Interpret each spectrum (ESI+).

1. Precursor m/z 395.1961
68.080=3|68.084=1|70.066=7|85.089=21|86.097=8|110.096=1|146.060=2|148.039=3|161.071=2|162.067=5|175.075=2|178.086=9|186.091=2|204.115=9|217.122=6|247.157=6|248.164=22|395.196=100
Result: Main product ions: 248.164 C15H22NO2+, 178.086 C10H12NO2+, 86.097 C5H12N+. Ion formula probably C23H27N2O4+. RT = 6.5 min

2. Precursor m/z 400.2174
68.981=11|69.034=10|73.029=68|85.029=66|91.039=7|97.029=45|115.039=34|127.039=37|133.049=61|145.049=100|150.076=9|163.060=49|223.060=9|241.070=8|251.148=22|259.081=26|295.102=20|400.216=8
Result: Main product ions: 163.060 C6H11O5+, 145.049 C6H9O4+, 133.049 C5H9O4+, 97.029 C5H5O2+, 85.029 C4H5O2+, 73.029 C3H5O2+. Likely formula C16H30O10 ([M+NH4]+, ion C16H34NO10+). Class: Fatty Acyls. RT = 5.3 min.
Possible structures for C16H30O10 [M+NH4]+ (probability): CC(C)CCOC1OC(COC2OCC(O)C(O)C2O)C(O)C(O)C1O: 0.10; CCCCCOC1OC(COC2OCC(O)C(O)C2O)C(O)C(O)C1O (in silico): 0.08; something else: 0.82

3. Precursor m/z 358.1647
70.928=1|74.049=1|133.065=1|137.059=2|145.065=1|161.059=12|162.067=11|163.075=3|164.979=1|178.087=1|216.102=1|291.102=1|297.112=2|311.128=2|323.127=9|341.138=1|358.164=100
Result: Peaks explained: 323.127 C20H19O4+, 163.075 C10H11O2+, 161.059 C10H9O2+. The ion is C20H24NO5+. RT = 5.6 min

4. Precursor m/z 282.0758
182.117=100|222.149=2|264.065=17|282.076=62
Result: No confident match or formula. RT = 6.4 min

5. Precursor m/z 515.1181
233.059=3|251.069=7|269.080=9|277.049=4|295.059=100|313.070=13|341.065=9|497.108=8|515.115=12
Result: Peaks explained: 313.070 C17H13O6+, 295.059 C17H11O5+, 269.080 C16H13O4+. The ion is C25H23O12+. RT = 6.3 min.
Possible structures for C25H22O12 [M+H]+ (probability): O=C(O)C1=CC(O)C(O)C(OC(=O)C2=Cc3cc(O)c(O)cc3C(c3ccc(O)c(O)c3)C2C(=O)O)C1: 0.23; O=C(O)C=Cc1ccc(O)c2c1C(C(=O)OC1CC(C(=O)O)=CC(O)C1O)C(c1ccc(O)c(O)c1)O2: 0.05; something else: 0.72

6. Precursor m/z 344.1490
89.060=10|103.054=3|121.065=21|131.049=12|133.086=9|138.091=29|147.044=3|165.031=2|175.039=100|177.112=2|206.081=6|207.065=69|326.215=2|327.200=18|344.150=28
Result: Fragment formulas: 207.065 C11H11O4+, 175.039 C10H7O3+. N-trans-Sinapoyltyramine, COc1cc(C=CC(=O)NCCc2ccc(O)cc2)cc(OC)c1O or a close isomer (C19H21NO5, [M+H]+). Class: Cinnamic acids and derivatives. RT = 5.8 min.
Possible structures for C19H21NO5 [M+H]+ (probability): N-trans-Sinapoyltyramine, COc1cc(C=CC(=O)NCCc2ccc(O)cc2)cc(OC)c1O: 0.43; something else: 0.57

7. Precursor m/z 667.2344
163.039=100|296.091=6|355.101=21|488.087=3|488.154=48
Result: No confident match or formula. RT = 5.4 min

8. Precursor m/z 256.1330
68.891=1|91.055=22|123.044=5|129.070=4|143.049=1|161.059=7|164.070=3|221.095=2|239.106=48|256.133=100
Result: The ion is C16H18NO2+. Class: Isoquinolines and derivatives. RT = 4.9 min

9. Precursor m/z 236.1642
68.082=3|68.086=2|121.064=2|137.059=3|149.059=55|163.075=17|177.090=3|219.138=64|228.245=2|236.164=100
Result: Peaks explained: 219.138 C14H19O2+, 163.075 C10H11O2+, 149.059 C9H9O2+. The ion is C14H22NO2+. Class: Tetrahydroisoquinolines. RT = 6.5 min

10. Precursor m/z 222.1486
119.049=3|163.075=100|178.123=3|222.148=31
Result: The ion is C13H20NO2+. RT = 6.7 min

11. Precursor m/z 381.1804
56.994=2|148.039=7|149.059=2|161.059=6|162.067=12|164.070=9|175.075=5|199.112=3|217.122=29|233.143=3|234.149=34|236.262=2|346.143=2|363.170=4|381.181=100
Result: Assigned ions: 234.149 C14H20NO2+, 217.122 C14H17O2+. The ion is C22H25N2O4+. RT = 6.3 min

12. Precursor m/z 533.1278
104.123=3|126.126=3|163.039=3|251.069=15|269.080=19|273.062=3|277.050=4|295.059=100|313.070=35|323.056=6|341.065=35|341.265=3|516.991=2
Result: Main product ions: 341.065 C18H13O7+, 313.070 C17H13O6+, 295.059 C17H11O5+. Likely formula C25H24O13 ([M+H]+, ion C25H25O13+). RT = 6.2 min

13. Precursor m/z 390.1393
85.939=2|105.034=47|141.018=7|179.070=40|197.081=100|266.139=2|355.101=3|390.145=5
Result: Peaks explained: 197.081 C10H13O4+, 179.070 C10H11O3+, 105.034 C7H5O+. Likely formula C16H20O10 ([M+NH4]+, ion C16H24NO10+). Class: Organooxygen compounds. RT = 5.9 min.
Possible structures for C16H20O10 [M+NH4]+ (probability): O=C(OCC(O)COC1OC(C(=O)O)C(O)C(O)C1O)c1ccccc1: 0.30; O=C(OCC(CO)OC1OC(C(=O)O)C(O)C(O)C1O)c1ccccc1 (in silico): 0.09; something else: 0.61

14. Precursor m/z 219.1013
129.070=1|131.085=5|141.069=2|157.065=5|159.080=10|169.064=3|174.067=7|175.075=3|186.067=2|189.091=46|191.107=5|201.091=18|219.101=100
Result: The ion is C13H15O3+. RT = 6.7 min

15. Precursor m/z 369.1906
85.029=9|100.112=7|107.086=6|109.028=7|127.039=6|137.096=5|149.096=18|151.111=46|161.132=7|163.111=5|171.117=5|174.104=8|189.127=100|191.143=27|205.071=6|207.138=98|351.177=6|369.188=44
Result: Ion formula probably C19H29O7+. Another ion of the same compound would help confirm this. RT = 5.5 min

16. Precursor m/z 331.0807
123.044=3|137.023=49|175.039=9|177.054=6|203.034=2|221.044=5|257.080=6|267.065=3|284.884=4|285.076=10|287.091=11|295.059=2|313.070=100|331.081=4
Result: The ion is C17H15O7+. RT = 6.4 min

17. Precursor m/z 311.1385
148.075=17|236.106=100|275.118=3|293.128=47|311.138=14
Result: Assigned ions: 293.128 C18H17N2O2+, 236.106 C16H14NO+. Likely formula C18H18N2O3 ([M+H]+, ion C18H19N2O3+). RT = 6.4 min.
Possible structures for C18H18N2O3 [M+H]+ (probability): O=C(NCCc1c[nH]c2ccc(O)cc12)C(O)c1ccccc1 (in silico): 0.18; 1-benzyl-3-hydroxy-3-[(2E)-2-hydroxyiminopropyl]indol-2-one, CC(CC1(O)C(=O)N(Cc2ccccc2)c2ccccc21)=NO: 0.04; something else: 0.78

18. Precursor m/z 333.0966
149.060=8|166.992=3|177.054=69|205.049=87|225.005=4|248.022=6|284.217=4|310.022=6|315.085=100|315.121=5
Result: Likely formula C17H16O7 ([M+H]+, ion C17H17O7+). RT = 6.7 min

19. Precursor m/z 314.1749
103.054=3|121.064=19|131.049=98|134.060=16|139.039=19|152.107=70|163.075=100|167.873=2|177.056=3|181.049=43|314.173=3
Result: The ion is C19H24NO3+. Class: Phenols. RT = 6.6 min

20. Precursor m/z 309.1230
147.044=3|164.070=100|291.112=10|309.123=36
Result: Likely formula C18H16N2O3 ([M+H]+, ion C18H17N2O3+). RT = 5.8 min

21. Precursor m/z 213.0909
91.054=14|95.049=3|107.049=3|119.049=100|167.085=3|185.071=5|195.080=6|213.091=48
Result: The ion is C14H13O2+. Class: Stilbenes. RT = 6.1 min

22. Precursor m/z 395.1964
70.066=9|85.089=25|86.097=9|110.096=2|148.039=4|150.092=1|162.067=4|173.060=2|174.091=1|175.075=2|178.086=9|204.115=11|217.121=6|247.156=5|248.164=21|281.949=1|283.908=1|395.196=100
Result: Ion formula probably C23H27N2O4+. RT = 6.1 min

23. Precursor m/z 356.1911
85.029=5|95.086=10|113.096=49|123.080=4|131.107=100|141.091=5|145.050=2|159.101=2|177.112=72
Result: Likely formula C14H26O9 ([M+NH4]+, ion C14H30NO9+). RT = 5.8 min

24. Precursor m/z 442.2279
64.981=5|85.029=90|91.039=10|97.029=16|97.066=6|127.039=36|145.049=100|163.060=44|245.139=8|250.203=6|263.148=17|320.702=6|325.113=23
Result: Likely formula C18H32O11 ([M+NH4]+, ion C18H36NO11+). Class: Fatty Acyls. RT = 5.8 min

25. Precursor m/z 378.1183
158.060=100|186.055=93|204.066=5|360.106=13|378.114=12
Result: The ion is C18H20NO8+. RT = 5.9 min

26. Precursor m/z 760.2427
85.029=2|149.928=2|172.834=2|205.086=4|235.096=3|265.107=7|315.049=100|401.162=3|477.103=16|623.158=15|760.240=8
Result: No annotation. RT = 6.2 min

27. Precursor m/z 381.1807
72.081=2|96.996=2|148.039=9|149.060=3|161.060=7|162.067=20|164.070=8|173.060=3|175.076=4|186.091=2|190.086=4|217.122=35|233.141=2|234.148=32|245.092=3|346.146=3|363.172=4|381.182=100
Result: Assigned ions: 234.148 C14H20NO2+, 217.122 C14H17O2+, 164.070 C9H10NO2+, 148.039 C8H6NO2+. The ion is C22H25N2O4+. RT = 5.4 min

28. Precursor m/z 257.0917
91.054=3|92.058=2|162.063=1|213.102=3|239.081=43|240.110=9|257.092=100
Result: The ion is C14H13N2O3+. Class: Benzene and substituted derivatives. RT = 4.7 min.
Possible structures for C14H12N2O3 [M+H]+ (probability): 2-[(4-hydroxy-3-methylphenyl)diazenyl]benzoic acid, Cc1cc(N=Nc2ccccc2C(=O)O)ccc1O: 0.26; something else: 0.74

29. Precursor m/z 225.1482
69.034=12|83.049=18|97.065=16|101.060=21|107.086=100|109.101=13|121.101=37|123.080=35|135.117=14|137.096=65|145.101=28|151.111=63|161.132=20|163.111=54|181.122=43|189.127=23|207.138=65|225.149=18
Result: Fragments: 207.138 C13H19O2+, 137.096 C9H13O+, 107.086 C8H11+. Likely formula C13H20O3 ([M+H]+, ion C13H21O3+). RT = 6.3 min

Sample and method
Organism: Solanum
Instrument: Q Exactive Plus
Preparation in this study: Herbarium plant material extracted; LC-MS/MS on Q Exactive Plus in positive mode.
This injection: material: herbarium plant specimen; method: positive mode, Q Exactive Plus
Title: RFA Herbarium Solanum samples 2018
MassIVE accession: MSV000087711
